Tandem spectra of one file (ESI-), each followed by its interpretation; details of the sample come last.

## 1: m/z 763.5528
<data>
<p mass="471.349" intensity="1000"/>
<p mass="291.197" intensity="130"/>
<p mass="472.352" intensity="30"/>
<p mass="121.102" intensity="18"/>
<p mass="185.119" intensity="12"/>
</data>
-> Unknown. Collision energy 27.5.

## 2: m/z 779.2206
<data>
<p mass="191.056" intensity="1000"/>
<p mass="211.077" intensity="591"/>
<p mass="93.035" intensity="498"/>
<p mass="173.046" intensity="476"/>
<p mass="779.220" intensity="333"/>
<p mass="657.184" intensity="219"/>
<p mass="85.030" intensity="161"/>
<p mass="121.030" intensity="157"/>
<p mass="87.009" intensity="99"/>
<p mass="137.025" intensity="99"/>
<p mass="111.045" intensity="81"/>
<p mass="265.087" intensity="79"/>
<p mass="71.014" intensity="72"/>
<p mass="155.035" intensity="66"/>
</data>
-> Likely formula C39H40O17 ([M-H]-, ion C39H39O17-). Confidence 0.96. Collision energy 27.5.
Assigned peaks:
  m/z 779.220 precursor
  m/z 657.184 C32H33O15-
  m/z 265.087 C17H13O3-
  m/z 211.077 C14H11O2-
  m/z 191.056 C7H11O6-
  m/z 173.046 C7H9O5-
  m/z 155.035 C7H7O4-
  m/z 137.025 C7H5O3-
  m/z 121.030 C7H5O2-
  m/z 111.045 C6H7O2-
  m/z 93.035 C6H5O-
  m/z 87.009 C3H3O3-
  m/z 85.030 C4H5O2-
  m/z 71.014 C3H3O2-

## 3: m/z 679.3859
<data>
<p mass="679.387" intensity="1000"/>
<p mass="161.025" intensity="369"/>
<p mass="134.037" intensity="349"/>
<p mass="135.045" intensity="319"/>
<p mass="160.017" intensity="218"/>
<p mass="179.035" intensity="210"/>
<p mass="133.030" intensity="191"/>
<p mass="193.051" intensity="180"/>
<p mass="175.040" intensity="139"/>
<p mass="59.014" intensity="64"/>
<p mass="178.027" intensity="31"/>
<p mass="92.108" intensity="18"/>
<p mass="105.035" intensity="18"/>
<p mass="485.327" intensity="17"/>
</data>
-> Likely formula C40H56O9 ([M-H]-, ion C40H55O9-). Confidence 0.93. Collision energy 27.5.
Assigned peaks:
  m/z 679.387 precursor
  m/z 485.327 C30H45O5-
  m/z 193.051 C10H9O4-
  m/z 179.035 C9H7O4-
  m/z 175.040 C10H7O3-
  m/z 161.025 C9H5O3-
  m/z 135.045 C8H7O2-
  m/z 134.037 C8H6O2-•
  m/z 133.030 C8H5O2-
  m/z 105.035 C7H5O-
  m/z 59.014 C2H3O2-

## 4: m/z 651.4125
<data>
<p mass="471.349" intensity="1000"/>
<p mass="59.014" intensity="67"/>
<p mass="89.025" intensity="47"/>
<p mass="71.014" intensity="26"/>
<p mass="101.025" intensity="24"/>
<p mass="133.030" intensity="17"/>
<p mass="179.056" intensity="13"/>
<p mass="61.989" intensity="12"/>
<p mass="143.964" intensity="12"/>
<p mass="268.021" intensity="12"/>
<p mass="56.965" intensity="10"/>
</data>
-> Composition C36H59O10-; not identified further. Confidence 0.98. Collision energy 27.5.
Assigned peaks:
  m/z 471.349 C30H47O4-
  m/z 89.025 C3H5O3-
  m/z 59.014 C2H3O2-

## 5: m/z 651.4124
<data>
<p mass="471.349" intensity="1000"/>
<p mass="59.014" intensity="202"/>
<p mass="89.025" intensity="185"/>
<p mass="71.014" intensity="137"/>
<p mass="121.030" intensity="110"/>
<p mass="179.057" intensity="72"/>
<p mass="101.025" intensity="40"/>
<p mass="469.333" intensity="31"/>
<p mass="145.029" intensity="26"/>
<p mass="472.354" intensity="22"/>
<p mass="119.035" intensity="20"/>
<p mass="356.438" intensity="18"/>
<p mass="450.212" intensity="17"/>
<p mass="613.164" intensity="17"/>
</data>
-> Composition C36H59O10-; not identified further. Confidence 0.98. Collision energy 27.5.
Assigned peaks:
  m/z 471.349 C30H47O4-
  m/z 179.057 C6H11O6-
  m/z 121.030 C7H5O2-
  m/z 101.025 C4H5O3-
  m/z 89.025 C3H5O3-
  m/z 71.014 C3H3O2-
  m/z 59.014 C2H3O2-

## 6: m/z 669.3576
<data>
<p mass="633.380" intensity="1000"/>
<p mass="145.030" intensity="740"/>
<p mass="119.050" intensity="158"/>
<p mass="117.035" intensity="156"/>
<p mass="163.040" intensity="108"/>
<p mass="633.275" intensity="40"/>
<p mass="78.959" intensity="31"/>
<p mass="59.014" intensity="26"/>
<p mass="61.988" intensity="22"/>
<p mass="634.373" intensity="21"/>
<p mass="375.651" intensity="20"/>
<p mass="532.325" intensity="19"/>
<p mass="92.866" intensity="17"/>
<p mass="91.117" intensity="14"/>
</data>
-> Likely formula C39H54O7 ([M+Cl]-, ion C39H54ClO7-). Confidence 0.94. Collision energy 27.5.
Assigned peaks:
  m/z 633.380 C39H53O7-
  m/z 163.040 C9H7O3-
  m/z 145.030 C9H5O2-
  m/z 119.050 C8H7O-
  m/z 117.035 C8H5O-
Structure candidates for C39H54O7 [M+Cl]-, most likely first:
  3-O-trans-p-coumaroyltormentic acid, CC1CCC2(C(=O)O)CCC3(C)C(=CCC4C5(C)CC(O)C(OC(=O)C=Cc6ccc(O)cc6)C(C)(C)C5CCC43C)C2C1(C)O (0.10)
  3-O-Coumaroylarjunolic acid, CC1(C)CCC2(C(=O)O)CCC3(C)C(=CCC4C5(C)CC(O)C(OC(=O)C=Cc6ccc(O)cc6)C(C)(CO)C5CCC43C)C2C1 (0.06)
  3-O-Coumaroylasiatic acid, CC1CCC2(C(=O)O)CCC3(C)C(=CCC4C5(C)CC(O)C(OC(=O)C=Cc6ccc(O)cc6)C(C)(CO)C5CCC43C)C2C1C (0.06)
  not listed (0.78)

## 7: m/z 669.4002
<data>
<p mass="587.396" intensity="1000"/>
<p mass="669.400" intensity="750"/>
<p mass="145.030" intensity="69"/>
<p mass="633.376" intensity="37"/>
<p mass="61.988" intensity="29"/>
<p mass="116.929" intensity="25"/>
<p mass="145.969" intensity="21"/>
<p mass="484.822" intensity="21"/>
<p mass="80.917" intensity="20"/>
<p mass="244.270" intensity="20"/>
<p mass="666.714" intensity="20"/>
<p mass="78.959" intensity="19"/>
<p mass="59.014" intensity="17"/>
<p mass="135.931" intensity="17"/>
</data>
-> No confident match or formula. Collision energy 27.5.

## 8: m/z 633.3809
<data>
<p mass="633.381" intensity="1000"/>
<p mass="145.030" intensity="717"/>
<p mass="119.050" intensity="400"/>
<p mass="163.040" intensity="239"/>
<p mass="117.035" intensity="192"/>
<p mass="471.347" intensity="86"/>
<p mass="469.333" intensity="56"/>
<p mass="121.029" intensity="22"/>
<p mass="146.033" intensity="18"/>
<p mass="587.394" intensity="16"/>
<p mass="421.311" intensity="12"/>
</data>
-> Likely formula C39H54O7 ([M-H]-, ion C39H53O7-). Confidence 0.97. Collision energy 27.5.
Assigned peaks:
  m/z 633.381 precursor
  m/z 471.347 C30H47O4-
  m/z 469.333 C30H45O4-
  m/z 163.040 C9H7O3-
  m/z 145.030 C9H5O2-
  m/z 119.050 C8H7O-
  m/z 117.035 C8H5O-
Structure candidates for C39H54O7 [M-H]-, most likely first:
  3-O-trans-p-coumaroyltormentic acid, CC1CCC2(C(=O)O)CCC3(C)C(=CCC4C5(C)CC(O)C(OC(=O)C=Cc6ccc(O)cc6)C(C)(C)C5CCC43C)C2C1(C)O (0.18)
  3-O-Coumaroylarjunolic acid, CC1(C)CCC2(C(=O)O)CCC3(C)C(=CCC4C5(C)CC(O)C(OC(=O)C=Cc6ccc(O)cc6)C(C)(CO)C5CCC43C)C2C1 (0.04)
  CC12C=C3CC(=O)C4C(C)(COC(=O)C=Cc5ccc(O)cc5)C(O)CCC4(C)C3CCC1C1(C)CCC(O)C(C)(CO)C1CC2 (0.03)
  not listed (0.75)

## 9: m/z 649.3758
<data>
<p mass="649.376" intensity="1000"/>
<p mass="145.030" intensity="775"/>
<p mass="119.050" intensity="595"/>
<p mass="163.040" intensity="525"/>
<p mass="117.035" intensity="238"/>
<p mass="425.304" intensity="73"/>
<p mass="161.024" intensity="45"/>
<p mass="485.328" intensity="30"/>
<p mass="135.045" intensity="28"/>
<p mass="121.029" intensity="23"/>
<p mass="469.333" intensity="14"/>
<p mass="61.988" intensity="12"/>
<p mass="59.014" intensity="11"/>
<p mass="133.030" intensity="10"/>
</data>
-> Likely formula C39H54O8 ([M-H]-, ion C39H53O8-). Confidence 0.96. Collision energy 27.5.
Assigned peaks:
  m/z 649.376 precursor
  m/z 163.040 C9H7O3-
  m/z 161.024 C9H5O3-
  m/z 145.030 C9H5O2-
  m/z 119.050 C8H7O-
  m/z 117.035 C8H5O-

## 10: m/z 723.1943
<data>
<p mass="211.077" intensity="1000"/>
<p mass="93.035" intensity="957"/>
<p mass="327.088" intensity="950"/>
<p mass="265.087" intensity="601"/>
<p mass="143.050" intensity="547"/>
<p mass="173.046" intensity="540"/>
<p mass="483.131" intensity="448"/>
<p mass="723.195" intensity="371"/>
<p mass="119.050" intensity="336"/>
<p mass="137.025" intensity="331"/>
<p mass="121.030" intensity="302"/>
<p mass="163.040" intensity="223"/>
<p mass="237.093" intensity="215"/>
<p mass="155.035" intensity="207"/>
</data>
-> Likely formula C36H36O16 ([M-H]-, ion C36H35O16-). Confidence 0.92. Collision energy 27.5.
Assigned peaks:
  m/z 723.195 precursor
  m/z 483.131 C25H23O10-
  m/z 327.088 C18H15O6-
  m/z 265.087 C17H13O3-
  m/z 237.093 C16H13O2-
  m/z 211.077 C14H11O2-
  m/z 173.046 C7H9O5-
  m/z 163.040 C9H7O3-
  m/z 155.035 C7H7O4-
  m/z 143.050 C10H7O-
  m/z 137.025 C7H5O3-
  m/z 121.030 C7H5O2-
  m/z 119.050 C8H7O-
  m/z 93.035 C6H5O-

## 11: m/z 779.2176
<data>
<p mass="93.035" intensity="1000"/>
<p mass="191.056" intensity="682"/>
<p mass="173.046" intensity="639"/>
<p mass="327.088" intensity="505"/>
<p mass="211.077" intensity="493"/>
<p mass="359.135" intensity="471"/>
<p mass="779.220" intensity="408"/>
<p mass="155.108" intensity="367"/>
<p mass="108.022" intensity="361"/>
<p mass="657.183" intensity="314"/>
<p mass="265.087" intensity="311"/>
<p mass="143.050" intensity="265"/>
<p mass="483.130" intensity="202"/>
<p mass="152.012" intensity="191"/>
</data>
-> Likely formula C39H40O17 ([M-H]-, ion C39H39O17-). Confidence 0.97. Collision energy 27.5.
Assigned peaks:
  m/z 779.220 precursor
  m/z 657.183 C32H33O15-
  m/z 483.130 C25H23O10-
  m/z 359.135 C16H23O9-
  m/z 327.088 C18H15O6-
  m/z 265.087 C17H13O3-
  m/z 211.077 C14H11O2-
  m/z 191.056 C7H11O6-
  m/z 173.046 C7H9O5-
  m/z 155.108 C9H15O2-
  m/z 152.012 C7H4O4-•
  m/z 143.050 C10H7O-
  m/z 108.022 C6H4O2-•
  m/z 93.035 C6H5O-

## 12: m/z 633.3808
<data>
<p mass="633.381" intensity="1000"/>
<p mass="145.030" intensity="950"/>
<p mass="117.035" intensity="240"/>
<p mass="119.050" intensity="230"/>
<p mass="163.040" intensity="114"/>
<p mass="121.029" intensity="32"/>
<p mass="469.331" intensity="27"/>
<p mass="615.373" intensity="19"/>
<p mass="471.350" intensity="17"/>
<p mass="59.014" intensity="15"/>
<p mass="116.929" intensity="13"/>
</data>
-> Likely formula C39H54O7 ([M-H]-, ion C39H53O7-). Confidence 0.99. Collision energy 27.5.
Assigned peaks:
  m/z 633.381 precursor
  m/z 163.040 C9H7O3-
  m/z 145.030 C9H5O2-
  m/z 119.050 C8H7O-
  m/z 117.035 C8H5O-
Structure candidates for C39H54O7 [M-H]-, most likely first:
  3-O-trans-p-coumaroyltormentic acid, CC1CCC2(C(=O)O)CCC3(C)C(=CCC4C5(C)CC(O)C(OC(=O)C=Cc6ccc(O)cc6)C(C)(C)C5CCC43C)C2C1(C)O (0.18)
  3-O-Coumaroylarjunolic acid, CC1(C)CCC2(C(=O)O)CCC3(C)C(=CCC4C5(C)CC(O)C(OC(=O)C=Cc6ccc(O)cc6)C(C)(CO)C5CCC43C)C2C1 (0.04)
  CC12C=C3CC(=O)C4C(C)(COC(=O)C=Cc5ccc(O)cc5)C(O)CCC4(C)C3CCC1C1(C)CCC(O)C(C)(CO)C1CC2 (0.03)
  not listed (0.75)

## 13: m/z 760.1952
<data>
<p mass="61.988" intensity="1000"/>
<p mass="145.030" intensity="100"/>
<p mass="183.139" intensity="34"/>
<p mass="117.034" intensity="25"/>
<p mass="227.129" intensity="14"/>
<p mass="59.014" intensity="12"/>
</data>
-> No confident match or formula. Collision energy 27.5.

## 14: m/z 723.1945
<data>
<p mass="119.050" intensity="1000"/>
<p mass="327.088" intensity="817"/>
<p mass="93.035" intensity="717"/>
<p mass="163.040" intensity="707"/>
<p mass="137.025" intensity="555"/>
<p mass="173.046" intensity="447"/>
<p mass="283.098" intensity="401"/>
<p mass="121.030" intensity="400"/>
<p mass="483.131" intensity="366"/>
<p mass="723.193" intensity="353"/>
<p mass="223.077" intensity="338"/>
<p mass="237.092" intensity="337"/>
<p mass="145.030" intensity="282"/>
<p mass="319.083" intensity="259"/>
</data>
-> Likely formula C36H36O16 ([M-H]-, ion C36H35O16-). Confidence 0.92. Collision energy 27.5.
Assigned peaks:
  m/z 723.193 precursor
  m/z 483.131 C25H23O10-
  m/z 327.088 C18H15O6-
  m/z 319.083 C16H15O7-
  m/z 283.098 C17H15O4-
  m/z 237.092 C16H13O2-
  m/z 223.077 C15H11O2-
  m/z 173.046 C7H9O5-
  m/z 163.040 C9H7O3-
  m/z 145.030 C9H5O2-
  m/z 137.025 C7H5O3-
  m/z 121.030 C7H5O2-
  m/z 119.050 C8H7O-
  m/z 93.035 C6H5O-

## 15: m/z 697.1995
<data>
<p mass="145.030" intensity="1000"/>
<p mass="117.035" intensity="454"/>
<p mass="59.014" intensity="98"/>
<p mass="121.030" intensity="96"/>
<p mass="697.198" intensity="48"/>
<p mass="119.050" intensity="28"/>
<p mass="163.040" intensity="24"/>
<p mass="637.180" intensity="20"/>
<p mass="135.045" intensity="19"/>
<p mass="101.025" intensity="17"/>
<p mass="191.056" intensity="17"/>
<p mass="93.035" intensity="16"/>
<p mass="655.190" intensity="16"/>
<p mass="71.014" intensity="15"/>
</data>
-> Likely formula C31H38O18 ([M-H]-, ion C31H37O18-). Confidence 0.96. Collision energy 27.5.
Assigned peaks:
  m/z 697.198 precursor
  m/z 145.030 C9H5O2-
  m/z 121.030 C7H5O2-
  m/z 117.035 C8H5O-
  m/z 59.014 C2H3O2-
Structure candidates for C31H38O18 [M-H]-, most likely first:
  CC(=O)OCC1OC(OC2(COC(C)=O)OC(COC(C)=O)C(O)C2OC(=O)C=Cc2ccc(O)cc2)C(OC(C)=O)C(OC(C)=O)C1O (0.08)
  CC(=O)OCC1OC(OC2(COC(C)=O)OC(COC(C)=O)C(OC(C)=O)C2OC(=O)C=Cc2ccc(O)cc2)C(OC(C)=O)C(O)C1O (0.05)
  not listed (0.87)

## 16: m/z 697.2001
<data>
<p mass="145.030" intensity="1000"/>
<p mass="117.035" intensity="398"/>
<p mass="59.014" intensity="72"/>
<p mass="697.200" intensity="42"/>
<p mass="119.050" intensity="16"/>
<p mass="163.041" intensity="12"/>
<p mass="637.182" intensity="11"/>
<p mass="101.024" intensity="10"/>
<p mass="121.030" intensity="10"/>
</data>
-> Likely formula C31H38O18 ([M-H]-, ion C31H37O18-). Likely class: Carboxylic acids and derivatives. Confidence 0.97. Collision energy 27.5.
Assigned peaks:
  m/z 697.200 precursor
  m/z 145.030 C9H5O2-
  m/z 117.035 C8H5O-
  m/z 59.014 C2H3O2-
Structure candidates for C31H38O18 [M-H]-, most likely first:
  CC(=O)OCC1OC(OC2(COC(C)=O)OC(COC(C)=O)C(O)C2OC(=O)C=Cc2ccc(O)cc2)C(OC(C)=O)C(OC(C)=O)C1O (0.08)
  CC(=O)OCC1OC(OC2(COC(C)=O)OC(COC(C)=O)C(OC(C)=O)C2OC(=O)C=Cc2ccc(O)cc2)C(OC(C)=O)C(O)C1O (0.05)
  not listed (0.87)

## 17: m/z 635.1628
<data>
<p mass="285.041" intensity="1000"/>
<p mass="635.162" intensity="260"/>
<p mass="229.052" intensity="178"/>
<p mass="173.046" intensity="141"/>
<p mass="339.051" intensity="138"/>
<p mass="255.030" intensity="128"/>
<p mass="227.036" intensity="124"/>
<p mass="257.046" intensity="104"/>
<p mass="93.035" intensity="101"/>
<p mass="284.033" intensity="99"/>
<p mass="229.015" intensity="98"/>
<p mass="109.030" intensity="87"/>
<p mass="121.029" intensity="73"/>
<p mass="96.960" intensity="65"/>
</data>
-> Likely formula C29H32O16 ([M-H]-, ion C29H31O16-). Likely class: Flavonoids. Confidence 0.96. Collision energy 27.5.
Assigned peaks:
  m/z 635.162 precursor
  m/z 339.051 C18H11O7-
  m/z 285.041 C15H9O6-
  m/z 257.046 C14H9O5-
  m/z 229.052 C13H9O4-
  m/z 227.036 C13H7O4-
  m/z 173.046 C7H9O5-
  m/z 121.029 C7H5O2-
  m/z 109.030 C6H5O2-
  m/z 93.035 C6H5O-

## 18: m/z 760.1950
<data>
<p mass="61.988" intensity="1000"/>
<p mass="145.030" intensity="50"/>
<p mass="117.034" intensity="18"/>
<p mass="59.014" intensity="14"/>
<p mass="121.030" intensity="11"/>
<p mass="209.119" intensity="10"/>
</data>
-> No confident match or formula. Collision energy 27.5.

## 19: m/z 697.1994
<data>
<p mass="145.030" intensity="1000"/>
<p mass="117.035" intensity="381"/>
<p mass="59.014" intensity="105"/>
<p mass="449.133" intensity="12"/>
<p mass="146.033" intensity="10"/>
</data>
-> Likely formula C31H38O18 ([M-H]-, ion C31H37O18-). Likely class: Carboxylic acids and derivatives. Confidence 0.97. Collision energy 27.5.
Assigned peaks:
  m/z 145.030 C9H5O2-
  m/z 117.035 C8H5O-
  m/z 59.014 C2H3O2-
Structure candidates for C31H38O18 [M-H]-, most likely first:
  CC(=O)OCC1OC(OC2(COC(C)=O)OC(COC(C)=O)C(O)C2OC(=O)C=Cc2ccc(O)cc2)C(OC(C)=O)C(OC(C)=O)C1O (0.08)
  CC(=O)OCC1OC(OC2(COC(C)=O)OC(COC(C)=O)C(OC(C)=O)C2OC(=O)C=Cc2ccc(O)cc2)C(OC(C)=O)C(O)C1O (0.05)
  not listed (0.87)

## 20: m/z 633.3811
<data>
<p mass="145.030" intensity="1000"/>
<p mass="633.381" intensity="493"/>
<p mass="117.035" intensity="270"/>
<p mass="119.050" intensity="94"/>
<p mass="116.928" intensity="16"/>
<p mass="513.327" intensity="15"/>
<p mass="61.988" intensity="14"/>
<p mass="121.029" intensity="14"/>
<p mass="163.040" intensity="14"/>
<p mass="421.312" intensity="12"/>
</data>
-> Likely formula C39H54O7 ([M-H]-, ion C39H53O7-). Confidence 0.99. Collision energy 27.5.
Assigned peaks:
  m/z 633.381 precursor
  m/z 145.030 C9H5O2-
  m/z 119.050 C8H7O-
  m/z 117.035 C8H5O-
Structure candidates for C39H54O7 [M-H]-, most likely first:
  3-O-trans-p-coumaroyltormentic acid, CC1CCC2(C(=O)O)CCC3(C)C(=CCC4C5(C)CC(O)C(OC(=O)C=Cc6ccc(O)cc6)C(C)(C)C5CCC43C)C2C1(C)O (0.18)
  3-O-Coumaroylarjunolic acid, CC1(C)CCC2(C(=O)O)CCC3(C)C(=CCC4C5(C)CC(O)C(OC(=O)C=Cc6ccc(O)cc6)C(C)(CO)C5CCC43C)C2C1 (0.04)
  CC12C=C3CC(=O)C4C(C)(COC(=O)C=Cc5ccc(O)cc5)C(O)CCC4(C)C3CCC1C1(C)CCC(O)C(C)(CO)C1CC2 (0.03)
  not listed (0.75)

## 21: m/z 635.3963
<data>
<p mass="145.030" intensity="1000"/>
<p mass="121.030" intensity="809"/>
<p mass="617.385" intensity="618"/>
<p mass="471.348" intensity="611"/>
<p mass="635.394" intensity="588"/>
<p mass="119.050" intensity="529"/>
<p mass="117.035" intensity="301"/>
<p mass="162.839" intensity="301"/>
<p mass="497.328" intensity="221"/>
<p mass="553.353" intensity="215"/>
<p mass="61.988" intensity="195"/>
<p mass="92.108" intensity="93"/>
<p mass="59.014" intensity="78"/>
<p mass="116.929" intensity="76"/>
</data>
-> Composition C39H55O7-; not identified further. Confidence 0.98. Collision energy 27.5.
Assigned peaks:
  m/z 635.394 precursor
  m/z 617.385 C39H53O6-
  m/z 553.353 C34H49O6-
  m/z 497.328 C31H45O5-
  m/z 471.348 C30H47O4-
  m/z 145.030 C9H5O2-
  m/z 121.030 C7H5O2-
  m/z 119.050 C8H7O-
  m/z 117.035 C8H5O-
  m/z 59.014 C2H3O2-

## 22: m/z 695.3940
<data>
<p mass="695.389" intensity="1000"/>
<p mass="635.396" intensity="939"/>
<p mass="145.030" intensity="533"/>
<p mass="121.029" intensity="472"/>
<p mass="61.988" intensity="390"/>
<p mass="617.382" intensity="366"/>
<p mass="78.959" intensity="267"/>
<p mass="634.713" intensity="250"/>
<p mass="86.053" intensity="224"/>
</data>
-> Unassigned. Collision energy 27.5.

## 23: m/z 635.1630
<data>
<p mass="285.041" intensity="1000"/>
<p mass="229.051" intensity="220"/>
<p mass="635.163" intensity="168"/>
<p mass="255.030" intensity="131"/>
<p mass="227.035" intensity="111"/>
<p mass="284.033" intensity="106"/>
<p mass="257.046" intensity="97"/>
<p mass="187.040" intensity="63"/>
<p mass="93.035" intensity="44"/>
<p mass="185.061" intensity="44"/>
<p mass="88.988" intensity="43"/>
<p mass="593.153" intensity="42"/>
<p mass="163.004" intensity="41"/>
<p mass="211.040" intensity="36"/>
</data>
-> Likely formula C29H32O16 ([M-H]-, ion C29H31O16-). Likely class: Flavonoids. Confidence 0.99. Collision energy 27.5.
Assigned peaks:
  m/z 635.163 precursor
  m/z 593.153 C27H29O15-
  m/z 285.041 C15H9O6-
  m/z 284.033 C15H8O6-•
  m/z 257.046 C14H9O5-
  m/z 229.051 C13H9O4-
  m/z 227.035 C13H7O4-
  m/z 187.040 C11H7O3-
  m/z 185.061 C12H9O2-
  m/z 93.035 C6H5O-
  m/z 88.988 C2HO4-

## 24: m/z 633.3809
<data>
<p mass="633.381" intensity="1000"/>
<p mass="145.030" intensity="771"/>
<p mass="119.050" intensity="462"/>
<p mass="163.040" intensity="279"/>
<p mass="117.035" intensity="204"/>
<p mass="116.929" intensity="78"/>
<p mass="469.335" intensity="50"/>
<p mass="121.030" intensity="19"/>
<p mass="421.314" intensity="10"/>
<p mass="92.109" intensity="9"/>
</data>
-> Likely formula C39H54O7 ([M-H]-, ion C39H53O7-). Confidence 0.94. Collision energy 27.5.
Assigned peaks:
  m/z 633.381 precursor
  m/z 469.335 C30H45O4-
  m/z 163.040 C9H7O3-
  m/z 145.030 C9H5O2-
  m/z 119.050 C8H7O-
  m/z 117.035 C8H5O-

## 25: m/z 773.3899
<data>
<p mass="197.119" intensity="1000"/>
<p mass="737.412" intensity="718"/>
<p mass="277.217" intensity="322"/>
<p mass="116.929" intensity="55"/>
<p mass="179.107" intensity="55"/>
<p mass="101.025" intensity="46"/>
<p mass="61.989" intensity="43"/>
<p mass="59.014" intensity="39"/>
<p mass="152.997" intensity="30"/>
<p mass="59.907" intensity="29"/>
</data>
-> Not annotated. Collision energy 27.5.

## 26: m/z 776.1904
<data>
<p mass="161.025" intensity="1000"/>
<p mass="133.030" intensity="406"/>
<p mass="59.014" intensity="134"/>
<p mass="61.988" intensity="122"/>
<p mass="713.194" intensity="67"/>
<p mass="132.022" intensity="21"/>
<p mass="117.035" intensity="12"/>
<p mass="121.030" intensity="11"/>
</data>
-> No annotation. Collision energy 27.5.

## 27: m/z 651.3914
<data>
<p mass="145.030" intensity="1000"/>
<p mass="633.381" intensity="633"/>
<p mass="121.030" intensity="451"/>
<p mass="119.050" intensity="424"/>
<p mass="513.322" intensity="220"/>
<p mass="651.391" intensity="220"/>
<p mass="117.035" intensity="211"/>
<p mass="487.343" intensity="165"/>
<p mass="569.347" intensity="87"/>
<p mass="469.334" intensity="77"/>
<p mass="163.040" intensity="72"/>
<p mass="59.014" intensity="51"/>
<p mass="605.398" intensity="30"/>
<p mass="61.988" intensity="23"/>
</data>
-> Likely formula C39H56O8 ([M-H]-, ion C39H55O8-). Confidence 0.94. Collision energy 27.5.
Assigned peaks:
  m/z 651.391 precursor
  m/z 633.381 C39H53O7-
  m/z 569.347 C34H49O7-
  m/z 513.322 C31H45O6-
  m/z 487.343 C30H47O5-
  m/z 469.334 C30H45O4-
  m/z 163.040 C9H7O3-
  m/z 145.030 C9H5O2-
  m/z 121.030 C7H5O2-
  m/z 119.050 C8H7O-
  m/z 117.035 C8H5O-
  m/z 59.014 C2H3O2-

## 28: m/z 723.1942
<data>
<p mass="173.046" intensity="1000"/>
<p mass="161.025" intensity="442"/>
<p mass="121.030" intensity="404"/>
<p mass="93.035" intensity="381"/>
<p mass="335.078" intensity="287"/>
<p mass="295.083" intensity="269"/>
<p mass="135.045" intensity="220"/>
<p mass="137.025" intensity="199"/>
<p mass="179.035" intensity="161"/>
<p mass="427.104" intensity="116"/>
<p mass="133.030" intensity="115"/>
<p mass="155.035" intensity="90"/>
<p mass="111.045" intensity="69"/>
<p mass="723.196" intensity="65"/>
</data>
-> Likely formula C36H36O16 ([M-H]-, ion C36H35O16-). Confidence 0.96. Collision energy 27.5.
Assigned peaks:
  m/z 723.196 precursor
  m/z 427.104 C22H19O9-
  m/z 335.078 C16H15O8-
  m/z 295.083 C14H15O7-
  m/z 179.035 C9H7O4-
  m/z 173.046 C7H9O5-
  m/z 161.025 C9H5O3-
  m/z 155.035 C7H7O4-
  m/z 137.025 C7H5O3-
  m/z 135.045 C8H7O2-
  m/z 133.030 C8H5O2-
  m/z 121.030 C7H5O2-
  m/z 111.045 C6H7O2-
  m/z 93.035 C6H5O-

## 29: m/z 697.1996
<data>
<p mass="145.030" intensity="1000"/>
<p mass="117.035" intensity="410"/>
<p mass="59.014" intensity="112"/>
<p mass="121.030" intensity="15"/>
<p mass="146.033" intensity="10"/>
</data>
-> Likely formula C31H38O18 ([M-H]-, ion C31H37O18-). Confidence 0.97. Collision energy 27.5.
Assigned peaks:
  m/z 145.030 C9H5O2-
  m/z 117.035 C8H5O-
  m/z 59.014 C2H3O2-
Structure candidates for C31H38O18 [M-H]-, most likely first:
  CC(=O)OCC1OC(OC2(COC(C)=O)OC(COC(C)=O)C(O)C2OC(=O)C=Cc2ccc(O)cc2)C(OC(C)=O)C(OC(C)=O)C1O (0.08)
  CC(=O)OCC1OC(OC2(COC(C)=O)OC(COC(C)=O)C(OC(C)=O)C2OC(=O)C=Cc2ccc(O)cc2)C(OC(C)=O)C(O)C1O (0.05)
  not listed (0.87)

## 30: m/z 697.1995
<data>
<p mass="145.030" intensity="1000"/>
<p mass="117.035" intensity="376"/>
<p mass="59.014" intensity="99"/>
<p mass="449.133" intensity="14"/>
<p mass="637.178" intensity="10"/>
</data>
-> Likely formula C31H38O18 ([M-H]-, ion C31H37O18-). Confidence 0.97. Collision energy 27.5.
Assigned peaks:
  m/z 145.030 C9H5O2-
  m/z 117.035 C8H5O-
  m/z 59.014 C2H3O2-
Structure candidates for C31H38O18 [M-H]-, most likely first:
  CC(=O)OCC1OC(OC2(COC(C)=O)OC(COC(C)=O)C(O)C2OC(=O)C=Cc2ccc(O)cc2)C(OC(C)=O)C(OC(C)=O)C1O (0.08)
  CC(=O)OCC1OC(OC2(COC(C)=O)OC(COC(C)=O)C(OC(C)=O)C2OC(=O)C=Cc2ccc(O)cc2)C(OC(C)=O)C(O)C1O (0.05)
  not listed (0.87)

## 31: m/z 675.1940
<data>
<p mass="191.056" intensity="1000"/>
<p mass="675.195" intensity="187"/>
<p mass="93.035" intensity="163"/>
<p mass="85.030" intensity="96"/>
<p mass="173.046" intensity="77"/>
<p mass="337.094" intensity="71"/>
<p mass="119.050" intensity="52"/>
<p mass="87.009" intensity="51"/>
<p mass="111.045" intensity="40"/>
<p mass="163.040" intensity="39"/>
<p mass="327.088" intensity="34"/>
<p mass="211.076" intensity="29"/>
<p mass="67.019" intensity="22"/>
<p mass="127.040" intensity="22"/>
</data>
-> Likely formula C32H36O16 ([M-H]-, ion C32H35O16-). Confidence 0.98. Collision energy 27.5.
Assigned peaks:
  m/z 675.195 precursor
  m/z 337.094 C16H17O8-
  m/z 191.056 C7H11O6-
  m/z 173.046 C7H9O5-
  m/z 119.050 C8H7O-
  m/z 111.045 C6H7O2-
  m/z 93.035 C6H5O-
  m/z 87.009 C3H3O3-
  m/z 85.030 C4H5O2-
Structure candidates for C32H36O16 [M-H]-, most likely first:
  O=C(OC1CC(O)(C(=O)O)CC(O)C1O)C1C(c2ccc(O)cc2)C(C(=O)OC2CC(O)(C(=O)O)CC(O)C2O)C1c1ccc(O)cc1 (in silico) (0.15)
  not listed (0.85)

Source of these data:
Study organism: Prunus persica
Mass spectrometer: Q Exactive
Project: Reference metabolome of Prunus persica, several tissues, redundant spectra removed
